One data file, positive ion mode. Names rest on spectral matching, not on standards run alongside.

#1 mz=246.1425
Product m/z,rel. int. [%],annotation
166.0847,14,C9H12NO2+ loss of CH8N2O2
141.1014,3,
131.0488,3,
121.0822,9,
120.0793,100,C8H10N+ loss of C2H10N2O4
110.0217,2,
107.0476,4,C7H7O+ loss of C3H13N3O3
103.0526,11,C8H7+ loss of C2H13N3O4
100.0739,3,
86.0953,2,
Assignment: Likely formula C10H19N3O4 ([M+H]+, ion C10H20N3O4+). Likely class: Carboxylic acids and derivatives. It comes off at 28 s.
Structure candidates for C10H19N3O4 [M+H]+, most likely first: Asn-Leu, CC(C)CC(NC(=O)C(N)CC(N)=O)C(=O)O (27%); none of these (73%)

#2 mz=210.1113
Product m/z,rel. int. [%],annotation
210.1119,10,C11H16NO3+ (precursor)
184.0582,6,
166.0490,7,C8H8NO3+ loss of C3H8
164.0688,13,C9H10NO2+ loss of C2H6O
162.0876,7,
162.0536,16,C9H8NO2+ loss of C2H8O
152.0766,7,
148.0763,6,
146.0581,12,C9H8NO+ loss of C2H8O2
144.0439,11,C9H6NO+ loss of C2H10O2
137.1069,6,
134.0596,7,C8H8NO+ loss of C3H8O2
132.1004,52,
126.0541,11,C6H8NO2+ loss of C5H8O
123.0646,5,
120.0779,12,
119.0462,5,
112.0376,17,C5H6NO2+ loss of C6H10O
111.0622,5,
110.0583,59,C6H8NO+ loss of C5H8O2
109.0733,5,
108.0793,9,C7H10N+ loss of C4H6O3
108.0420,5,C6H6NO+ loss of C5H10O2
103.0527,7,C8H7+ loss of C3H9NO3
101.0570,6,
91.0547,6,
86.0953,100,C5H12N+ loss of C6H4O3
84.0806,12,C5H10N+ loss of C6H6O3
Assignment: Tentative composition C11H16NO3+. It comes off at 29 s.

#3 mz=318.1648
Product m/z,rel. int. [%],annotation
301.1172,8,
215.1382,13,C10H19N2O3+ loss of C3H5NO3
209.0269,8,
183.1115,14,C9H15N2O2+ loss of C4H9NO4
173.1274,32,C8H17N2O2+ loss of C5H7NO4
171.1499,9,
171.1108,10,C8H15N2O2+ loss of C5H9NO4
166.0871,12,
156.1009,8,C8H14NO2+ loss of C5H10N2O4
155.1162,14,C8H15N2O+ loss of C5H9NO5
155.0786,8,C7H11N2O2+ loss of C6H13NO4
154.0471,8,C7H8NO3+ loss of C6H16N2O3
148.0597,11,C5H10NO4+ loss of C8H14N2O2
143.1158,55,C7H15N2O+ loss of C6H9NO5
141.0993,18,
138.0893,12,C8H12NO+ loss of C5H12N2O5
130.0854,13,C6H12NO2+ loss of C7H12N2O4
130.0489,15,C5H8NO3+ loss of C8H16N2O3
129.1002,12,C6H13N2O+ loss of C7H11NO5
128.1052,13,C7H14NO+ loss of C6H10N2O5
120.0790,15,C8H10N+ loss of C5H14N2O6
116.0684,12,C5H10NO2+
102.0536,13,C4H8NO2+
86.0956,100,C5H12N+
84.0802,17,C5H10N+
84.0438,15,C4H6NO+
72.0801,18,C4H10N+
70.0643,11,C4H8N+
Assignment: Likely formula C13H23N3O6 ([M+H]+, ion C13H24N3O6+). It comes off at 31 s.

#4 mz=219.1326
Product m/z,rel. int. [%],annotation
217.0988,6,
202.0494,6,
175.0857,6,
173.1265,14,C8H17N2O2+ loss of CH2O2
172.0707,6,
160.0762,10,
159.0731,6,
158.0562,10,
157.0782,8,
156.1008,6,C8H14NO2+ loss of CH5NO2
154.0837,7,C8H12NO2+ loss of CH7NO2
144.0699,8,
142.0822,11,
132.1007,31,C6H14NO2+ loss of C3H5NO2
132.0791,10,
132.0434,6,
130.0637,8,C9H8N+ loss of H11NO4
128.0671,7,
124.0746,29,C7H10NO+ loss of C2H9NO3
120.0802,10,C8H10N+ loss of CH9NO4
98.0221,13,C4H4NO2+ loss of C5H15NO2
95.0488,6,C6H7O+ loss of C3H12N2O3
90.0527,10,C3H8NO2+ loss of C6H11NO2
86.0952,100,C5H12N+ loss of C4H7NO4
84.0813,18,
83.0479,6,C5H7O+ loss of C4H12N2O3
72.0796,72,C4H10N+ loss of C5H9NO4
60.0448,18,C2H6NO+ loss of C7H13NO3
Assignment: Likely formula C9H18N2O4 ([M+H]+, ion C9H19N2O4+). Likely class: Carboxylic acids and derivatives. It comes off at 32 s.
Structure candidates for C9H18N2O4 [M+H]+, most likely first: Serylleucine, CC(C)CC(NC(=O)C(N)CO)C(=O)O (10%); Ser-Ile, CCC(C)C(NC(=O)C(N)CO)C(=O)O (6%); none of these (84%)

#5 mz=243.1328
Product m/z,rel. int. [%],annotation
241.1536,5,
166.0849,12,C9H12NO2+ loss of C2H7NO2
141.0996,4,C7H13N2O+ loss of C4H6O3
131.0464,3,
127.0487,4,
121.0824,9,
120.0791,100,C8H10N+ loss of C3H9NO4
110.0229,2,
107.0472,3,
103.0525,12,C8H7+ loss of C3H12N2O4
101.0582,2,
100.0742,3,
84.0797,2,
84.0434,2,
Assignment: Ion formula C11H19N2O4+; adduct and structure open. It comes off at 32 s.

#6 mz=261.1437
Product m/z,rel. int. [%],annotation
259.1607,4,
243.1366,4,
242.1492,7,
216.0766,5,
197.1267,36,C10H17N2O2+ loss of CH2O2 + H2O
196.1430,7,
196.0775,4,
186.0892,7,
163.0863,5,
160.0850,13,
158.0554,4,
152.1044,5,C9H14NO+ loss of C2H7NO4
148.0774,3,
144.0656,4,
143.1153,14,C7H15N2O+ loss of C4H6O4
136.0766,5,
132.1006,31,C6H14NO2+ loss of C5H7NO3
129.0635,10,C5H9N2O2+ loss of C6H12O3
122.0682,6,
120.0781,6,
110.0697,9,
102.0522,21,
87.0984,4,
86.0952,77,C5H12N+ loss of C6H9NO5
84.0793,13,C5H10N+ loss of C6H11NO5
84.0431,100,C4H6NO+ loss of C7H15NO4
83.0605,10,C4H7N2+ loss of C7H14O5
70.0636,4,
Assignment: Likely formula C11H20N2O5 ([M+H]+, ion C11H21N2O5+). Likely class: Carboxylic acids and derivatives. It comes off at 37 s.
Structure candidates for C11H20N2O5 [M+H]+, most likely first: glutamylisoleucine, CCC(C)C(NC(=O)C(N)CCC(=O)O)C(=O)O (43%); Glu-Leu, CC(C)CC(NC(=O)C(N)CCC(=O)O)C(=O)O (3%); gamma-Glu-Ile, CCC(C)C(NC(=O)CCC(N)C(=O)O)C(=O)O (3%); none of these (51%)

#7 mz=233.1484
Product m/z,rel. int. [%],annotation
189.1069,5,
187.1427,7,C9H19N2O2+ loss of CH2O2
185.1273,30,C9H17N2O2+ loss of CH4O2
175.0515,5,
173.0783,4,C8H13O4+ loss of C2H8N2
170.9129,4,
146.0229,5,
145.0732,4,C9H9N2+ loss of CH12O4
142.1207,5,C8H16NO+ loss of C2H5NO3
140.1231,5,
139.1215,66,C8H15N2+ loss of C2H6O4
135.0894,11,C8H11N2+ loss of C2H10O4
132.0996,17,C6H14NO2+ loss of C4H7NO2
130.0847,6,C6H12NO2+ loss of C4H9NO2
129.1035,4,
120.0791,21,C8H10N+ loss of C2H11NO4
119.0573,4,
110.0688,4,
107.0458,7,
103.0518,6,C8H7+ loss of C2H14N2O4
93.0679,5,C7H9+ loss of C3H12N2O4
87.0989,7,
86.0951,100,C5H12N+ loss of C5H9NO4
85.0750,20,C4H9N2+ loss of C6H12O4
84.0793,18,C5H10N+ loss of C5H11NO4
74.0594,64,C3H8NO+ loss of C7H13NO3
70.0650,6,C4H8N+ loss of C6H13NO4
69.0694,8,C5H9+ loss of C5H12N2O4
Assignment: Likely formula C10H20N2O4 ([M+H]+, ion C10H21N2O4+). It comes off at 39 s.

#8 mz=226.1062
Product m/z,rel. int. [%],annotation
226.1064,35,C11H16NO4+ (precursor)
208.0958,7,C11H14NO3+ loss of H2O
127.0373,25,C6H7O3+ loss of C5H9NO
126.0533,100,C6H8NO2+ loss of C5H8O2
125.0450,2,
124.0377,2,
101.0581,3,
82.0641,4,C5H8N+ loss of C6H8O4
Assignment: Ion formula C11H16NO4+; adduct and structure open. It comes off at 41 s.

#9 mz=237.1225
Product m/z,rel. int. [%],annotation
235.1423,7,
218.0902,17,
193.1348,8,
193.0991,6,
192.1005,9,C11H14NO2+ loss of CH3NO
192.0649,12,C10H10NO3+ loss of C2H7N
166.0868,7,
164.0685,8,C9H10NO2+ loss of C3H7NO
162.0599,6,
150.0659,15,
149.0695,9,C8H9N2O+ loss of C4H8O2
148.1101,8,C10H14N+ loss of C2H3NO3
146.0951,10,C10H12N+ loss of C2H5NO3
146.0578,11,C9H8NO+ loss of C3H9NO2
144.0801,6,C10H10N+ loss of C2H7NO3
137.1062,46,C8H13N2+ loss of C4H4O3
137.0753,6,
136.0745,8,C8H10NO+ loss of C4H7NO2
130.0636,7,C9H8N+ loss of C3H9NO3
122.0819,6,
121.0792,13,
121.0636,20,C8H9O+ loss of C4H8N2O2
120.0789,100,C8H10N+ loss of C4H7NO3
118.0638,6,C8H8N+ loss of C4H9NO3
110.0675,6,
103.0524,23,C8H7+ loss of C4H10N2O3
91.0525,7,C7H7+ loss of C5H10N2O3
84.0801,12,C5H10N+ loss of C7H7NO3
Assignment: Likely formula C12H16N2O3 ([M+H]+, ion C12H17N2O3+). It comes off at 45 s.

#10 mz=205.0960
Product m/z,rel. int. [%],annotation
188.0688,12,C11H10NO2+ loss of NH3
170.0583,20,C11H8NO+ loss of H2O + NH3
162.0534,11,
160.0744,2,
159.0904,15,C10H11N2+ tryptophan immonium
155.0581,4,
147.0612,6,
146.0582,94,C9H8NO+ loss of C2H5NO
145.0824,4,
144.0789,42,C10H10N+ loss of CH3NO2
144.0426,8,
143.0712,51,
142.0633,26,C10H8N+ loss of CH5NO2
133.0807,3,
132.0791,28,C9H10N+ (*Cc1c[nH]c2ccccc12)
131.0702,3,
130.0631,21,C9H8N+ indolylmethyl (quinolinium)
119.0660,6,
118.0635,100,C8H8N+ (*c1c[nH]c2ccccc12)
117.0572,16,
116.0543,4,
115.0525,21,C9H7+ loss of C2H6N2O2
103.0523,3,
91.0527,8,C7H7+ loss of C4H6N2O2
Assignment: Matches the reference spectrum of Tryptophan. Formula C11H12N2O2, ion [M+H]+, structure NC(Cc1c[nH]c2ccccc12)C(=O)O. It comes off at 46 s.

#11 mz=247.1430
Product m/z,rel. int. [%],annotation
231.1166,4,
230.1019,4,
229.0959,4,
201.1024,4,
189.0763,5,
188.0679,36,C11H10NO2+ loss of C3H9N
182.0651,4,
178.0848,14,C10H12NO2+ loss of C4H7N
172.0792,3,
170.0577,8,C11H8NO+ loss of C3H11NO
158.0936,5,C11H12N+ loss of C3H7NO2
149.1073,8,
147.0630,7,
147.0408,3,
146.0582,100,C9H8NO+ loss of C5H11NO
145.0825,3,
144.0793,43,C10H10N+ loss of C4H9NO2
143.0714,13,
142.0634,6,C10H8N+ loss of C4H11NO2
132.0791,10,C9H10N+ loss of C5H9NO2
130.0659,6,
120.0797,6,C8H10N+ loss of C6H9NO2
119.0670,5,
118.0637,38,C8H8N+ loss of C6H11NO2
117.0692,4,
91.0515,4,
86.0959,7,C5H12N+ loss of C9H7NO2
84.0795,3,
Assignment: Ion formula C14H19N2O2+; adduct and structure open. It comes off at 69 s.

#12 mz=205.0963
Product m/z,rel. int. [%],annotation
188.0707,12,
178.0523,3,
170.0581,22,C11H8NO+ loss of H2O + NH3
160.0729,4,
159.0894,15,C10H11N2+ tryptophan immonium
155.0582,3,
147.0619,5,
146.0584,76,C9H8NO+ loss of C2H5NO
145.0869,3,
144.0788,46,C10H10N+ loss of CH3NO2
143.0715,58,
142.0631,18,C10H8N+ loss of CH5NO2
142.0301,2,
133.0806,4,
132.0790,46,C9H10N+ (*Cc1c[nH]c2ccccc12)
132.0428,6,
130.0634,31,C9H8N+ indolylmethyl (quinolinium)
120.0812,3,
119.0677,6,
118.0633,100,C8H8N+ (*c1c[nH]c2ccccc12)
117.0567,14,
116.0529,4,
115.0534,21,C9H7+ loss of C2H6N2O2
105.0674,3,
104.0492,5,
103.0509,4,
91.0514,6,
86.0953,8,
Assignment: Tryptophan, C11H12N2O2, [M+H]+, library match (level 2). SMILES NC(Cc1c[nH]c2ccccc12)C(=O)O. It comes off at 72 s.

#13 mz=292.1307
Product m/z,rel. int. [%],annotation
290.1384,6,
290.0993,9,
245.1250,5,
212.0732,5,
205.0966,4,C11H13N2O2+ loss of C3H5NO2
195.1097,6,C10H15N2O2+ loss of C4H3NO2
188.0682,15,C11H10NO2+ loss of C3H8N2O2
183.0821,5,
175.1241,5,
173.0691,5,C10H9N2O+ loss of C4H9NO3
170.0634,5,
166.0840,8,C9H12NO2+ loss of C5H6N2O2
164.0754,4,
146.0569,20,
144.0785,9,C10H10N+ loss of C4H8N2O4
137.0755,11,
136.0743,100,C8H10NO+ loss of C6H8N2O3
133.0739,8,C8H9N2+ loss of C6H9NO4
130.0639,9,C9H8N+ loss of C5H10N2O4
120.0793,46,C8H10N+ loss of C6H8N2O4
119.0472,11,C8H7O+ loss of C6H11N3O3
109.0652,7,
107.0488,6,C7H7O+ loss of C7H11N3O3
103.0537,7,C8H7+ loss of C6H11N3O4
91.0528,18,C7H7+
86.0955,7,C5H12N+
84.0803,7,C5H10N+
70.0658,5,
Assignment: Ion formula C14H18N3O4+; adduct and structure open. It comes off at 86 s.

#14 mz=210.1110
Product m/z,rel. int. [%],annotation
210.1125,5,C11H16NO3+ (precursor)
165.0982,2,
163.0565,12,
163.0314,3,
162.0533,100,C9H8NO2+ loss of C2H8O
148.0383,13,C8H6NO2+ loss of C3H10O
147.0917,4,
145.0464,5,
144.0433,34,C9H6NO+ loss of C2H10O2
139.0364,2,
135.0622,3,
134.0584,28,C8H8NO+ loss of C3H8O2
126.0665,2,
120.0783,3,
117.0516,3,
116.0484,24,C8H6N+ loss of C3H10O3
110.0683,2,
107.0501,3,
106.0641,2,
96.0423,17,C5H6NO+ loss of C6H10O2
92.0470,6,
89.0382,5,C7H5+ loss of C4H11NO3
84.0795,2,
Assignment: Ion formula C11H16NO3+; adduct and structure open. It comes off at 88 s.

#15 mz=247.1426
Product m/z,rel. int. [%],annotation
188.0684,29,C11H10NO2+ loss of C3H9N
184.0733,8,C12H10NO+ loss of C2H9NO
184.0417,7,
183.0647,6,
172.0746,4,
170.0591,9,C11H8NO+ loss of C3H11NO
160.0773,4,
157.0853,8,
156.0799,48,C11H10N+ loss of C3H9NO2
147.0607,13,
146.0585,100,C9H8NO+ loss of C5H11NO
144.0795,34,C10H10N+ loss of C4H9NO2
143.0713,19,
142.0644,8,C10H8N+ loss of C4H11NO2
136.0744,5,C8H10NO+ loss of C6H9NO
132.0794,9,C9H10N+ loss of C5H9NO2
131.0679,4,
130.0655,7,
129.0684,16,C10H9+ loss of C4H10N2O2
120.0790,7,C8H10N+ loss of C6H9NO2
118.0640,35,C8H8N+ loss of C6H11NO2
117.0614,5,
115.0535,10,C9H7+ loss of C5H12N2O2
110.0709,9,
103.0542,4,C8H7+ loss of C6H12N2O2
91.0534,7,C7H7+ loss of C7H12N2O2
86.0963,5,C5H12N+ loss of C9H7NO2
84.0811,7,C5H10N+ loss of C9H9NO2
Assignment: Ion formula C14H19N2O2+; adduct and structure open. It comes off at 91 s.

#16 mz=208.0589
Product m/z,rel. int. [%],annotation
163.0564,7,
162.0532,100,C9H8NO2+ loss of CH2O2
148.0367,7,C8H6NO2+ loss of C2H4O2
145.0469,2,
144.0428,27,C9H6NO+ loss of CH2O2 + H2O
134.0584,19,C8H8NO+ loss of C2H2O3
116.0476,18,C8H6N+ loss of C2H4O4
96.0420,6,
92.0480,3,
Assignment: Likely formula C10H9NO4 ([M+H]+, ion C10H10NO4+). It comes off at 96 s.
Structure candidates for C10H9NO4 [M+H]+, most likely first: 2-(7-hydroxy-2-oxo-1,3-dihydroindol-3-yl)acetic acid, O=C(O)CC1C(=O)Nc2c(O)cccc21 (14%); 2-(6-hydroxy-2-oxo-1,3-dihydroindol-3-yl)acetic acid, O=C(O)CC1C(=O)Nc2cc(O)ccc21 (5%); 2-(5-hydroxy-2-oxo-1,3-dihydroindol-3-yl)acetic acid, O=C(O)CC1C(=O)Nc2ccc(O)cc21 (in silico) (3%); none of these (78%)

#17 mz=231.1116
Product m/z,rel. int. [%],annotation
214.0862,3,
196.0749,2,C13H10NO+ loss of H2O + NH3
188.0684,5,C11H10NO2+ loss of C2H5N
172.0757,3,
170.0937,4,C12H12N+ loss of CH3NO2
169.0863,7,
168.0786,31,C12H10N+ loss of CH5NO2
167.0708,7,
159.0982,7,
158.0948,100,C11H12N+ loss of C2H3NO2
157.0865,12,
156.0793,12,C11H10N+ loss of C2H5NO2
155.0691,4,
154.0635,10,C11H8N+ loss of C2H7NO2
146.0583,8,C9H8NO+ loss of C4H7NO
145.0808,3,
144.0792,14,C10H10N+ loss of C3H5NO2
143.0712,47,
131.0698,2,
130.0639,17,C9H8N+ indolylmethyl (quinolinium)
118.0635,6,C8H8N+ loss of C5H7NO2
117.0563,4,
86.0970,2,
Assignment: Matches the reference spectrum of Tetrahydroharman-3-carboxylic acid. Formula C13H14N2O2, ion [M+H]+, structure CC1NC(C(=O)O)Cc2c1[nH]c1ccccc21. It comes off at 101 s.

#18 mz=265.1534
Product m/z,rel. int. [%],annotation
245.1260,4,
223.1470,4,
222.0595,3,
205.0947,3,
204.1019,4,
197.0363,4,
177.0549,11,
175.0866,4,
149.0575,3,
145.0265,9,C9H5O2+ loss of C5H16N2O
144.0467,6,
134.0557,4,
129.1010,4,
123.0750,3,
123.0406,5,
122.0698,12,
121.0825,13,
121.0632,4,C8H9O+ loss of C6H12N2O2
120.0794,100,C8H10N+ loss of C6H11NO3
113.1053,4,
104.0486,7,C7H6N+ loss of C7H15NO3
103.0527,16,C8H7+ loss of C6H14N2O3
93.0686,6,C7H9+ loss of C7H12N2O3
91.0524,7,C7H7+ loss of C7H14N2O3
86.0949,3,
84.0799,7,C5H10N+ loss of C9H11NO3
81.0449,4,C4H5N2+ loss of C10H16O3
72.0803,7,C4H10N+ loss of C10H11NO3
Assignment: Likely formula C14H20N2O3 ([M+H]+, ion C14H21N2O3+). It comes off at 116 s.
Structure candidates for C14H20N2O3 [M+H]+, most likely first: Phenylalanylvaline, CC(C)C(NC(=O)C(N)Cc1ccccc1)C(=O)O (17%); Valylphenylalanine, CC(C)C(N)C(=O)NC(Cc1ccccc1)C(=O)O (4%); none of these (79%)

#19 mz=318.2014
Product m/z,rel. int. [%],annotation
302.1213,9,
284.1117,9,
277.1281,25,
261.1308,19,
259.1162,9,
231.0748,9,
219.1133,11,
195.0900,9,
187.1063,7,C8H15N2O3+ loss of C6H13NO2
174.1302,6,
173.1269,18,C8H17N2O2+ loss of C6H11NO3
171.1463,7,C9H19N2O+ loss of C5H9NO4
160.1152,9,
159.1109,100,C7H15N2O2+ loss of C7H13NO3
150.0550,8,
143.1160,18,C7H15N2O+ loss of C7H13NO4
136.0726,8,
130.0635,8,C9H8N+ loss of C5H20N2O5
129.1002,14,C6H13N2O+ loss of C8H15NO4
128.1053,6,C7H14NO+ loss of C7H14N2O4
120.0818,7,
116.0690,10,C5H10NO2+
114.0906,18,C6H12NO+
110.0695,12,C5H8N3+
102.0903,10,C5H12NO+
86.0946,32,C5H12N+
84.0798,22,C5H10N+
72.0798,26,C4H10N+
Assignment: Likely formula C14H27N3O5 ([M+H]+, ion C14H28N3O5+). Likely class: Carboxylic acids and derivatives. It comes off at 132 s.
Structure candidates for C14H27N3O5 [M+H]+, most likely first: Ser-Val-Leu, CC(C)CC(NC(=O)C(NC(=O)C(N)CO)C(C)C)C(=O)O (8%); Ser-Val-Ile, CCC(C)C(NC(=O)C(NC(=O)C(N)CO)C(C)C)C(=O)O (5%); Ser-Leu-Val, CC(C)CC(NC(=O)C(N)CO)C(=O)NC(C(=O)O)C(C)C (3%); none of these (84%)

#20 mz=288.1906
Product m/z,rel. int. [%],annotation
286.1466,3,
216.1013,7,
210.0907,5,
188.0664,3,
187.0930,3,
186.0902,8,
180.0788,9,
170.0956,26,C12H12N+ loss of CH14N2O4
168.0783,4,
157.0980,4,
156.0791,7,C11H10N+ loss of C2H16N2O4
155.0706,3,
146.0592,4,C9H8NO+ loss of C4H18N2O3
143.1160,47,C7H15N2O+ loss of C6H11NO3
142.0861,3,
132.0997,6,C6H14NO2+ loss of C7H12N2O2
130.1018,6,
129.1004,100,C6H13N2O+ loss of C7H13NO3
128.0520,3,
120.0786,7,C8H10N+ loss of C5H16N2O4
116.0686,16,C5H10NO2+ loss of C8H16N2O2
110.0700,4,C5H8N3+ loss of C8H18O4
100.0722,4,
87.1003,3,
86.0955,47,C5H12N+
84.0797,11,C5H10N+
72.0800,36,C4H10N+
70.0642,7,C4H8N+
Assignment: Likely formula C13H25N3O4 ([M+H]+, ion C13H26N3O4+). It comes off at 138 s.
Structure candidates for C13H25N3O4 [M+H]+, most likely first: Gly-Ile-Val, CCC(C)C(NC(=O)CN)C(=O)NC(C(=O)O)C(C)C (7%); Gly-Val-Ile, CCC(C)C(NC(=O)C(NC(=O)CN)C(C)C)C(=O)O (6%); none of these (87%)

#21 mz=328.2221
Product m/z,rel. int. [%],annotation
326.1915,23,
309.1770,14,
281.1856,15,
229.1523,12,C11H21N2O3+ loss of C5H9NO
213.1586,14,C11H21N2O2+ loss of C5H9NO2
211.1159,16,
210.1107,65,C11H16NO3+ loss of C5H14N2O
209.1294,13,
194.1131,12,
185.1633,43,C10H21N2O+ loss of C6H9NO3
173.1285,23,
166.1208,13,C10H16NO+ loss of C6H14N2O3
165.0525,14,C9H9O3+ loss of C7H21N3O
164.1048,22,C10H14NO+ loss of C6H16N2O3
148.1108,13,C10H14N+ loss of C6H16N2O4
136.0743,33,C8H10NO+ loss of C8H20N2O3
130.0840,23,C6H12NO2+ loss of C10H18N2O2
129.1007,59,C6H13N2O+ loss of C10H17NO3
120.0795,100,C8H10N+
116.0695,73,C5H10NO2+
110.0700,37,C5H8N3+
103.0534,12,C8H7+
101.0578,14,C5H9O2+
86.0954,96,C5H12N+
84.0791,40,C5H10N+
84.0436,13,C4H6NO+
72.0791,34,C4H10N+
70.0637,18,C4H8N+
Assignment: Likely formula C16H29N3O4 ([M+H]+, ion C16H30N3O4+). It comes off at 144 s.

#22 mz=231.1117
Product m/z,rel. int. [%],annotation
229.0956,2,
216.1109,3,
214.0848,3,
184.0926,11,
183.0901,76,
182.0832,2,
169.0824,8,
168.0783,28,C12H10N+ loss of CH5NO2
167.0715,4,
159.1011,7,
158.0949,100,C11H12N+ loss of C2H3NO2
157.0857,12,
156.0792,16,C11H10N+ loss of C2H5NO2
155.0694,2,
154.0636,10,C11H8N+ loss of C2H7NO2
146.0586,8,C9H8NO+ loss of C4H7NO
144.0768,16,
143.0709,49,
142.0643,6,C10H8N+ loss of C3H7NO2
141.0663,3,
131.0816,3,
131.0702,3,
130.0637,18,C9H8N+ loss of C4H7NO2
129.0989,3,
120.0788,3,
118.0636,7,C8H8N+ loss of C5H7NO2
115.0526,10,C9H7+ loss of C4H8N2O2
84.0790,3,
Assignment: C13H14N2O2, [M+H]+: Tetrahydroharman-3-carboxylic acid or an isomer (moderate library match). CC1NC(C(=O)O)Cc2c1[nH]c1ccccc21. It comes off at 145 s.

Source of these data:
Source: Homo sapiens
MS platform: maXis
Preparation in this study: Fecal reference materials analysed by LC-QTOF (maXis) in positive polarity; blanks and pooled QC mix injected between sample batches.
Material: homogenized human fecal material
Method: positive polarity, maXis Q-TOF
Study: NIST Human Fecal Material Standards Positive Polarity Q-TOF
